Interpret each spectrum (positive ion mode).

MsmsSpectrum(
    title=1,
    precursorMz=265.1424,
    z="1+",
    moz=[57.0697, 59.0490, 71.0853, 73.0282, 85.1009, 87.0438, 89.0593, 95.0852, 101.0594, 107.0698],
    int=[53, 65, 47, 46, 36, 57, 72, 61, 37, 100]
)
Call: Ion formula C15H21O4+; adduct and structure open. Estimated probability 1.00. Eluted at 1569 s.

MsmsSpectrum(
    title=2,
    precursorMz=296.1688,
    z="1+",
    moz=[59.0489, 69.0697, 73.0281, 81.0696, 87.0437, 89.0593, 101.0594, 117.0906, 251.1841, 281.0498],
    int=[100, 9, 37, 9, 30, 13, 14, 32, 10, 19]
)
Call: C12H26NO7+; most likely C12H22O7 as [M+NH4]+. No structure assigned. Estimated probability 0.95. Eluted at 1569 s.

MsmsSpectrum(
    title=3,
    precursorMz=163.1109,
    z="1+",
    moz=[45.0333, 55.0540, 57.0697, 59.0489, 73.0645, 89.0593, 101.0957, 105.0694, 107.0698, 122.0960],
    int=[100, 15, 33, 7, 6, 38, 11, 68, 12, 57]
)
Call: Ion formula C11H15O+; adduct and structure open. Estimated probability 0.99. Eluted at 1569 s.

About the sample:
Organism: Archangium primigenium
Mass spectrometer: Orbitrap Fusion
This injection: method: Orbitrap Fusion
Project: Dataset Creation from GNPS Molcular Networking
